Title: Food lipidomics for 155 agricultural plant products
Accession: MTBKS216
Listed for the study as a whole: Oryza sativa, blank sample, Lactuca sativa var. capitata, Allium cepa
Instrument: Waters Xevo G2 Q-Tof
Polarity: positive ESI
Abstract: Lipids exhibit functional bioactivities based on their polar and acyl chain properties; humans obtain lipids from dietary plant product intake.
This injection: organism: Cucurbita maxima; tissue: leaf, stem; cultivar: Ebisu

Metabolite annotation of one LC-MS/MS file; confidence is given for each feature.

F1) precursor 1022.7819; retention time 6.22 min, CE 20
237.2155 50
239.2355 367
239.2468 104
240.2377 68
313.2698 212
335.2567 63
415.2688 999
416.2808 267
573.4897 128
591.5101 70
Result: Ion formula C59H108NO12+; adduct and structure open. Class: Organooxygen compounds. Confidence 0.97.
Fragment ions: 239.2355: C16H31O+ | 335.2567: C21H35O3+ | 415.2688: C22H39O7+ | 416.2808: C25H38NO4+ | 573.4897: C37H65O4+

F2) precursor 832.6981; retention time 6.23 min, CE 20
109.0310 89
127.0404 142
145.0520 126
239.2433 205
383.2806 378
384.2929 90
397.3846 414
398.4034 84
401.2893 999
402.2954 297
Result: Likely formula C51H90O7 ([M+NH4]+, ion C51H94NO7+). Class: Steroids and steroid derivatives. Confidence 0.94.
Ranked candidates for C51H90O7 [M+NH4]+: CCC(CCC(C)C1CCC2C3CC=C4CC(OC5OC(COC(=O)CCCCCCCCCCCCC(C)C)C(O)C(O)C5O)CCC4(C)C3CCC12C)C(C)C: 6% | CCCCCCCCCCCCCCCC(=O)OC1C(OC2CCC3(C)C(=CCC4C3CCC3(C)C(C(C)CCC(CC)C(C)C)CCC43)C2)OC(CO)C(O)C1O: 5% | CCCCCCCCCCCCCCCC(=O)OC1C(CO)OC(OC2CCC3(C)C(=CCC4C3CCC3(C)C(C(C)CCC(CC)C(C)C)CCC43)C2)C(O)C1O: 4% | CCCCCCCCCCCCCCCC(=O)OCC1OC(OC2C=C3CCC4C(CCC5(C)C(C(C)CCC(CC)C(C)C)CCC45)C3(C)CC2)C(O)C(O)C1O (in silico): 3% | not listed: 82%
Fragment ions: 127.0404: C6H7O3+ | 383.2806: C22H39O5+ | 384.2929: C25H38NO2+ | 397.3846: C29H49+ | 398.4034: C25H52NO2+ | 401.2893: C22H41O6+

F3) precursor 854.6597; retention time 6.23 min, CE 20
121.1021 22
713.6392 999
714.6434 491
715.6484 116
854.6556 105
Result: [M+H]+ of PE 44:3, C49H92NO8P (rule-based lipid annotation). Only the total of carbons and double bonds is known.

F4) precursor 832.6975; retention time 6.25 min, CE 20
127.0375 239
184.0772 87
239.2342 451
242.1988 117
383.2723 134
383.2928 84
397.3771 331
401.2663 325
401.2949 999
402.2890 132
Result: Ion formula C51H94NO7+; adduct and structure open. Class: Steroids and steroid derivatives. Confidence 0.97.
Fragment ions: 127.0375: C6H7O3+ | 184.0772: C12H10NO+ | 383.2723: C29H35+ | 383.2928: C26H39O2+ | 401.2663: C25H37O4+ | 402.2890: C21H40NO6+

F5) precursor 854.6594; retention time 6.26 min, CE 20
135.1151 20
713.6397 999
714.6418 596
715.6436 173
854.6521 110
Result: PE 44:3, C49H92NO8P, [M+H]+; phosphatidylethanolamine by its class-specific fragments. Only the total of carbons and double bonds is known.
Fragment ions: 714.6418: C46H84NO4+

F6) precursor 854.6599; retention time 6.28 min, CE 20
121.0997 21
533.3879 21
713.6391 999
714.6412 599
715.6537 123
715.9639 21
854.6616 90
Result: phosphatidylethanolamine; PE 44:3; C49H92NO8P; [M+H]+. Only the total of carbons and double bonds is known.
Fragment ions: 714.6412: C46H84NO4+ | 854.6616: precursor

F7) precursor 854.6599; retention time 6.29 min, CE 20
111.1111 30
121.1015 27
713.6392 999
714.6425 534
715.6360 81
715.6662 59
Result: Fragments are those of a phosphatidylethanolamine. Mass fits PE 44:3, C49H92NO8P, as [M+H]+.
Fragment ions: 714.6425: C46H84NO4+ | 715.6360: C43H88O5P+

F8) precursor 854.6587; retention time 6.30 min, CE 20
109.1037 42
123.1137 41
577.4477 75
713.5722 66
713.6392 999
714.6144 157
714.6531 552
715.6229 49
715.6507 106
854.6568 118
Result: Level 3: PE 44:3 | C49H92NO8P | [M+H]+.
Fragment ions: 714.6144: C42H85NO5P+ | 854.6568: precursor

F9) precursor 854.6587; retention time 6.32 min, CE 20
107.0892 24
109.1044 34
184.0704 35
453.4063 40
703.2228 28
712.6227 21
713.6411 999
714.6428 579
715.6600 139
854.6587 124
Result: Fragments are those of a phosphatidylethanolamine. Mass fits PE 44:3, C49H92NO8P, as [M+H]+. Only the total of carbons and double bonds is known.
Fragment ions: 453.4063: C32H53O+ | 713.6411: C47H85O4+ | 714.6428: C46H84NO4+ | 715.6600: C47H87O4+ | 854.6587: precursor

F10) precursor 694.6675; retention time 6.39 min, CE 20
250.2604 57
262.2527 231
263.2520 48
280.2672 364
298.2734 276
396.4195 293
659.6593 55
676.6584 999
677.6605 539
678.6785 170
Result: Likely formula C44H87NO4 ([M+H]+, ion C44H88NO4+). Class: Sphingolipids. Confidence 0.95.
Fragment ions: 262.2527: C18H32N+ | 298.2734: C18H36NO2+ | 396.4195: C26H54NO+ | 676.6584: C44H86NO3+

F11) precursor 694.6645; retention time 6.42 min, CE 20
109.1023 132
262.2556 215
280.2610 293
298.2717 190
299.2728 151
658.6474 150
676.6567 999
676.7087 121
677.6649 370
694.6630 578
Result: Likely formula C44H87NO4 ([M+H]+, ion C44H88NO4+). Class: Sphingolipids. Confidence 0.94.
Fragment ions: 109.1023: C8H13+ | 262.2556: C18H32N+ | 280.2610: C18H34NO+ | 298.2717: C18H36NO2+ | 299.2728: C22H35+ | 658.6474: C44H84NO2+ | 676.6567: C44H86NO3+ | 694.6630: precursor

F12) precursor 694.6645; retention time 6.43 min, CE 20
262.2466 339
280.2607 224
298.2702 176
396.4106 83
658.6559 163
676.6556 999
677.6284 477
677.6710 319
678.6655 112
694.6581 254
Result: Likely formula C44H87NO4 ([M+H]+, ion C44H88NO4+). Class: Sphingolipids. Confidence 0.93.
Fragment ions: 280.2607: C18H34NO+ | 658.6559: C44H84NO2+ | 676.6556: C44H86NO3+

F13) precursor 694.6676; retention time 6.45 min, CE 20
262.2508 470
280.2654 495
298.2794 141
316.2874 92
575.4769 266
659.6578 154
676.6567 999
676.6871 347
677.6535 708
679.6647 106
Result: Likely formula C44H87NO4 ([M+H]+, ion C44H88NO4+). Class: Sphingolipids. Confidence 0.91.
Fragment ions: 262.2508: C18H32N+ | 280.2654: C18H34NO+ | 316.2874: C18H38NO3+ | 676.6567: C44H86NO3+

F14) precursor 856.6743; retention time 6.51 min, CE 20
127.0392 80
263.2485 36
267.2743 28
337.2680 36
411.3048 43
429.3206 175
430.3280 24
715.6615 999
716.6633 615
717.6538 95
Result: Fragments are those of a phosphatidylethanolamine. Mass fits PE 44:2, C49H94NO8P, as [M+H]+. Only the total of carbons and double bonds is known.
Fragment ions: 127.0392: C6H7O3+ | 715.6615: C47H87O4+

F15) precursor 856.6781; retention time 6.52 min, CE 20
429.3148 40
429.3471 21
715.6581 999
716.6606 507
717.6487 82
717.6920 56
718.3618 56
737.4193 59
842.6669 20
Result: phosphatidylethanolamine; PE 44:2; C49H94NO8P; [M+H]+. Sum composition; the individual chains are not resolved.
Fragment ions: 715.6581: C47H87O4+ | 717.6487: C43H90O5P+

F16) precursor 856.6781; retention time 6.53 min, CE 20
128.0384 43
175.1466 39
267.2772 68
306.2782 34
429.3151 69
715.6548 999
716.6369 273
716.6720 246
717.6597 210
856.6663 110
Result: phosphatidylethanolamine; PE 44:2; C49H94NO8P; [M+H]+. Sum composition; the individual chains are not resolved.

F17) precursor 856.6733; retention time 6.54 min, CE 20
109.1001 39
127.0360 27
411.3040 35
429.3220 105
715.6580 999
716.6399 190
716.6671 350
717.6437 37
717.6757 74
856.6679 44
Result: PE 44:2, C49H94NO8P, [M+H]+; phosphatidylethanolamine by its class-specific fragments.
Fragment ions: 715.6580: C47H87O4+ | 716.6671: C43H91NO4P+ | 717.6757: C47H89O4+

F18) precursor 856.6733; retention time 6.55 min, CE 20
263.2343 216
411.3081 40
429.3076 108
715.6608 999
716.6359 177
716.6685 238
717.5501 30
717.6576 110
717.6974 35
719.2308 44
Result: [M+H]+ of PE 44:2, C49H94NO8P (rule-based lipid annotation).
Fragment ions: 263.2343: C18H31O+ | 715.6608: C47H87O4+

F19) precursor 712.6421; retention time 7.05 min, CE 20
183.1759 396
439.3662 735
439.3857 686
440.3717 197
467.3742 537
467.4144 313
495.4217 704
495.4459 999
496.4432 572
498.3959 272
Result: Ion formula C43H86NO6+; adduct and structure open. Class: Glycerolipids. Confidence 0.96.
Fragment ions: 183.1759: C12H23O+ | 467.4144: C29H55O4+ | 495.4459: C31H59O4+

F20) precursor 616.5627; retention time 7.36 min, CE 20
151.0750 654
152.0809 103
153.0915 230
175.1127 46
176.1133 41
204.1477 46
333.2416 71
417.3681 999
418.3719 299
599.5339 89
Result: Likely formula C40H70O3 ([M+NH4]+, ion C40H74NO3+). Confidence 0.98.
Ranked candidates for C40H70O3 [M+NH4]+: CCCCCCCCCCCC(=O)Oc1cc2c(c(C)c1C)OC(C)(CCCC(C)CCCC(C)CCCC(C)C)CC2 (in silico): 14% | CCCCCCCCCCCC(=O)Oc1cc(C)c2c(c1C)CCC(C)(CCCC(C)CCCC(C)CCCC(C)C)O2 (in silico): 6% | not listed: 80%
Fragment ions: 151.0750: C9H11O2+ | 153.0915: C9H13O2+ | 175.1127: C12H15O+ | 333.2416: C21H33O3+ | 417.3681: C28H49O2+ | 599.5339: C40H71O3+

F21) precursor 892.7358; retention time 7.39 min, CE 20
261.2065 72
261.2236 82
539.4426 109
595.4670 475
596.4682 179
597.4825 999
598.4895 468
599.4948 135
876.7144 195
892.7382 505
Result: Ion formula C57H98NO6+; adduct and structure open. Confidence 0.99.
Fragment ions: 261.2065: C14H29O4+ | 261.2236: C18H29O+ | 539.4426: C36H59O3+ | 595.4670: C39H63O4+ | 597.4825: C39H65O4+ | 598.4895: C38H64NO4+ | 876.7144: C56H94NO6+ | 892.7382: precursor

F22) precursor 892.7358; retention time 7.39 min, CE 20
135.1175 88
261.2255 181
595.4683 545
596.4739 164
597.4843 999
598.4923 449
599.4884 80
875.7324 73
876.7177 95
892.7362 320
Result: Lipid: TG 54:8 (C57H94O6, [M+NH4]+).
Fragment ions: 135.1175: C10H15+ | 595.4683: C39H63O4+ | 597.4843: C39H65O4+ | 892.7362: precursor

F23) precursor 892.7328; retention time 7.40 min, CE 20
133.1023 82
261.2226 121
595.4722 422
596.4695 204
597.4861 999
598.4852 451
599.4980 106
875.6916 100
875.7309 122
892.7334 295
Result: Ion formula C57H98NO6+; adduct and structure open. Class: Glycerolipids. Confidence 0.99.
Fragment ions: 133.1023: C10H13+ | 261.2226: C18H29O+ | 595.4722: C39H63O4+ | 596.4695: C38H62NO4+ | 597.4861: C39H65O4+ | 598.4852: C38H64NO4+ | 599.4980: C39H67O4+ | 892.7334: precursor

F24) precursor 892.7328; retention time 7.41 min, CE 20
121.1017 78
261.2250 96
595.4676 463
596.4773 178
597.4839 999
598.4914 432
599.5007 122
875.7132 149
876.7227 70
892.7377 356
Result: Level 3: TG 54:8 | C57H94O6 | [M+NH4]+. Only the total of carbons and double bonds is known.
Fragment ions: 595.4676: C39H63O4+ | 597.4839: C39H65O4+ | 599.5007: C39H67O4+ | 875.7132: C57H95O6+ | 892.7377: precursor

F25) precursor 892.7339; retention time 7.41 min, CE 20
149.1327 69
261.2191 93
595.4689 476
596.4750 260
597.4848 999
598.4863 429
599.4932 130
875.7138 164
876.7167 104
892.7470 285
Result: Ion formula C57H98NO6+; adduct and structure open. Class: Glycerolipids. Confidence 0.99.
Fragment ions: 149.1327: C11H17+ | 261.2191: C18H29O+ | 595.4689: C39H63O4+ | 597.4848: C39H65O4+ | 875.7138: C57H95O6+ | 892.7470: precursor

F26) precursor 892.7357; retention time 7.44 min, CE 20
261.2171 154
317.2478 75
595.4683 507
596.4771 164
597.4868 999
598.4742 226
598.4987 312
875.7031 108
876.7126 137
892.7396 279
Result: Ion formula C57H98NO6+; adduct and structure open. Class: Glycerolipids. Confidence 0.98.
Fragment ions: 317.2478: C21H33O2+ | 595.4683: C39H63O4+ | 597.4868: C39H65O4+ | 598.4987: C35H68NO6+ | 876.7126: C56H94NO6+ | 892.7396: precursor

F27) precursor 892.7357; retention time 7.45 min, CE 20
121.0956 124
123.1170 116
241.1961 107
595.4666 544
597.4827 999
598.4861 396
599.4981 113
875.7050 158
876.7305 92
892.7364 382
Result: Ion formula C57H98NO6+; adduct and structure open. Class: Glycerolipids. Confidence 0.99.
Fragment ions: 123.1170: C9H15+ | 241.1961: C18H25+ | 595.4666: C39H63O4+ | 597.4827: C39H65O4+ | 599.4981: C39H67O4+ | 875.7050: C57H95O6+ | 892.7364: precursor

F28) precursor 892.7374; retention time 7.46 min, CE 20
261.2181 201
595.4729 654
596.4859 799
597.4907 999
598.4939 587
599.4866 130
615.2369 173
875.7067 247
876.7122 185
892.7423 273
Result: Ion formula C57H98NO6+; adduct and structure open. Class: Glycerolipids. Confidence 0.98.
Fragment ions: 595.4729: C39H63O4+ | 596.4859: C35H66NO6+ | 597.4907: C39H65O4+ | 875.7067: C57H95O6+ | 876.7122: C56H94NO6+ | 892.7423: precursor

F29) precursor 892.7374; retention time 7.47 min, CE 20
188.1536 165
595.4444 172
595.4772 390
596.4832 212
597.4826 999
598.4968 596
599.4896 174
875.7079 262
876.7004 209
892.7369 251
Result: Ion formula C57H98NO6+; adduct and structure open. Class: Glycerolipids. Confidence 0.96.
Fragment ions: 595.4772: C39H63O4+ | 596.4832: C35H66NO6+ | 597.4826: C39H65O4+ | 875.7079: C57H95O6+ | 876.7004: C56H94NO6+ | 892.7369: precursor

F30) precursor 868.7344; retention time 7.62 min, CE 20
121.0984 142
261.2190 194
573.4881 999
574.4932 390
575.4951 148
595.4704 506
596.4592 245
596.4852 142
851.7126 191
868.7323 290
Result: [M+NH4]+ of TG 52:6, C55H94O6 (rule-based lipid annotation). Only the total of carbons and double bonds is known.
Fragment ions: 261.2190: C18H29O+ | 573.4881: C37H65O4+ | 595.4704: C39H63O4+ | 596.4852: C35H66NO6+ | 851.7126: C55H95O6+ | 868.7323: precursor
